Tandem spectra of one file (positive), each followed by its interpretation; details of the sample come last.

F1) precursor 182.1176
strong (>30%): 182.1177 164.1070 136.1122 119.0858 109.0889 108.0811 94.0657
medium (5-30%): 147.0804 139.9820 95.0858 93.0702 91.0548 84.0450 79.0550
The ion is C10H16NO2+. Confidence 1.00. Elutes at 287 s.
Peak assignments: m/z 79.0550 C6H7+; m/z 84.0450 C4H6NO+ (loss of C6H10O); m/z 91.0548 C7H7+ (loss of C3H9NO2); m/z 93.0702 C7H9+ (loss of C3H7NO2); m/z 94.0657 C6H8N+ (loss of C4H8O2); m/z 95.0858 C7H11+ (loss of C3H5NO2); m/z 108.0811 C7H10N+ (loss of C3H6O2); m/z 119.0858 C9H11+ (loss of CH5NO2); m/z 136.1122 C9H14N+ (loss of CH2O2); m/z 147.0804 C10H11O+ (loss of H2O + NH3); m/z 164.1070 C10H14NO+ (loss of H2O); m/z 182.1177 precursor

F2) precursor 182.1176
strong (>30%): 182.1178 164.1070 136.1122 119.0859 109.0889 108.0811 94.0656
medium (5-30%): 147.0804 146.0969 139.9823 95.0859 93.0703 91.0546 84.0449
The ion is C10H16NO2+. Confidence 1.00. Elutes at 293 s.
Peak assignments: m/z 84.0449 C4H6NO+ (loss of C6H10O); m/z 91.0546 C7H7+ (loss of C3H9NO2); m/z 93.0703 C7H9+ (loss of C3H7NO2); m/z 94.0656 C6H8N+ (loss of C4H8O2); m/z 95.0859 C7H11+ (loss of C3H5NO2); m/z 108.0811 C7H10N+ (loss of C3H6O2); m/z 119.0859 C9H11+ (loss of CH5NO2); m/z 136.1122 C9H14N+ (loss of CH2O2); m/z 146.0969 C10H12N+ (loss of 2 H2O); m/z 147.0804 C10H11O+ (loss of H2O + NH3); m/z 164.1070 C10H14NO+ (loss of H2O); m/z 182.1178 precursor

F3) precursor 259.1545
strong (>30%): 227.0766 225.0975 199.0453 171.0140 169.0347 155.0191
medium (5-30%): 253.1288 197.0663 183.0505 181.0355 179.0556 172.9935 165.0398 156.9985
No confident match or formula. Elutes at 295 s.

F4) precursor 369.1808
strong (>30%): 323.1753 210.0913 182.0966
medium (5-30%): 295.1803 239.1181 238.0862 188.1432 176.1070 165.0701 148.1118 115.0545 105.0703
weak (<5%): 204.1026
C21H25N2O4+; most likely C21H24N2O4 as [M+H]+. No structure assigned. Confidence 0.98. Elutes at 291 s.
Peak assignments: m/z 105.0703 C8H9+; m/z 115.0545 C9H7+; m/z 148.1118 C10H14N+; m/z 165.0701 C13H9+; m/z 176.1070 C11H14NO+; m/z 182.0966 C13H12N+; m/z 188.1432 C13H18N+; m/z 204.1026 C12H14NO2+; m/z 210.0913 C14H12NO+; m/z 238.0862 C15H12NO2+; m/z 239.1181 C15H15N2O+; m/z 295.1803 C19H23N2O+ (loss of C2H2O3); m/z 323.1753 C20H23N2O2+ (loss of CH2O2)

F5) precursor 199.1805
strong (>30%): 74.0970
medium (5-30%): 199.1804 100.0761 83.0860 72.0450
C11H23N2O+; most likely C11H22N2O as [M+H]+. No structure assigned. Likely class: Organic carbonic acids and derivatives. Confidence 0.96. Elutes at 290 s.
Structure candidates for C11H22N2O [M+H]+, most likely first: 3-cyclohexyl-1,1-diethylurea, CCN(CC)C(=O)NC1CCCCC1: 0.20; something else: 0.80
Peak assignments: m/z 72.0450 C3H6NO+; m/z 74.0970 C4H12N+; m/z 83.0860 C6H11+; m/z 100.0761 C5H10NO+ (loss of C6H13N); m/z 199.1804 precursor

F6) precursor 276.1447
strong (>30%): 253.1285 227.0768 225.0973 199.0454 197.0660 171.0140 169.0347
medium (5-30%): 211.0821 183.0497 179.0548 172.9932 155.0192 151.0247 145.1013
Unknown. Elutes at 295 s.

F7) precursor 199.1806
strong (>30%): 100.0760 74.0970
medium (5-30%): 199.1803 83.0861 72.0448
C11H23N2O+; most likely C11H22N2O as [M+H]+. No structure assigned. Confidence 0.96. Elutes at 297 s.
Structure candidates for C11H22N2O [M+H]+, most likely first: 3-cyclohexyl-1,1-diethylurea, CCN(CC)C(=O)NC1CCCCC1: 0.20; something else: 0.80
Peak assignments: m/z 72.0448 C3H6NO+; m/z 74.0970 C4H12N+; m/z 83.0861 C6H11+; m/z 100.0760 C5H10NO+ (loss of C6H13N); m/z 199.1803 precursor

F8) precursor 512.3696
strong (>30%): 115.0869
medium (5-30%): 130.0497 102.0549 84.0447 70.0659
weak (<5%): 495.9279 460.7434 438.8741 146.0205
C27H50N3O6+; most likely C27H49N3O6 as [M+H]+. No structure assigned. Confidence 0.96. Elutes at 297 s.
Structure candidates for C27H49N3O6 [M+H]+, most likely first: CCCCCCC=CCCCCCCCCC(=O)NC(CCC(=O)O)C(=O)NC(CCCN)C(=O)O (in silico): 0.20; something else: 0.80
Peak assignments: m/z 70.0659 C4H8N+; m/z 84.0447 C4H6NO+; m/z 102.0549 C4H8NO2+; m/z 115.0869 C5H11N2O+; m/z 130.0497 C5H8NO3+; m/z 146.0205 C3H4N3O4+

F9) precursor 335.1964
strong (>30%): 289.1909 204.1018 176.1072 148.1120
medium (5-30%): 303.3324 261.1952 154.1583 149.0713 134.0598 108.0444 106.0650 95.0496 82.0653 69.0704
C18H27N2O4+; most likely C18H26N2O4 as [M+H]+. No structure assigned. Likely class: Carboxylic acids and derivatives. Confidence 0.86. Elutes at 287 s.
Peak assignments: m/z 69.0704 C5H9+; m/z 82.0653 C5H8N+; m/z 95.0496 C6H7O+; m/z 106.0650 C7H8N+; m/z 108.0444 C6H6NO+; m/z 134.0598 C8H8NO+; m/z 148.1120 C10H14N+; m/z 149.0713 C8H9N2O+; m/z 176.1072 C11H14NO+; m/z 204.1018 C12H14NO2+; m/z 289.1909 C17H25N2O2+ (loss of CH2O2)

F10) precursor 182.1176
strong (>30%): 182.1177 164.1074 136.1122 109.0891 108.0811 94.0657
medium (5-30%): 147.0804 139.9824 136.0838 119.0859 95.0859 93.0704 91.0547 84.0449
The ion is C10H16NO2+. Confidence 1.00. Elutes at 298 s.
Peak assignments: m/z 84.0449 C4H6NO+ (loss of C6H10O); m/z 91.0547 C7H7+ (loss of C3H9NO2); m/z 93.0704 C7H9+ (loss of C3H7NO2); m/z 94.0657 C6H8N+ (loss of C4H8O2); m/z 95.0859 C7H11+ (loss of C3H5NO2); m/z 108.0811 C7H10N+ (loss of C3H6O2); m/z 119.0859 C9H11+ (loss of CH5NO2); m/z 136.1122 C9H14N+ (loss of CH2O2); m/z 147.0804 C10H11O+ (loss of H2O + NH3); m/z 164.1074 C10H14NO+ (loss of H2O); m/z 182.1177 precursor

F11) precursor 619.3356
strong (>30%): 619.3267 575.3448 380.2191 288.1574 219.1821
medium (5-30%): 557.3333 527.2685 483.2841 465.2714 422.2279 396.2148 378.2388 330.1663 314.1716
Not annotated. Elutes at 295 s.

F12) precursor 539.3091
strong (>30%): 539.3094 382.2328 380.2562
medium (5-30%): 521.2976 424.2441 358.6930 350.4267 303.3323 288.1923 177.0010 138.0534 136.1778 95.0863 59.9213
Not annotated. Elutes at 286 s.

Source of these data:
The study covers: Botrytis cinerea, Bacillus subtilis
MS platform: Q Exactive HF
Sample: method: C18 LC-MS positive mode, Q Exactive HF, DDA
Title: Botrytis-Bacillus - Interaction
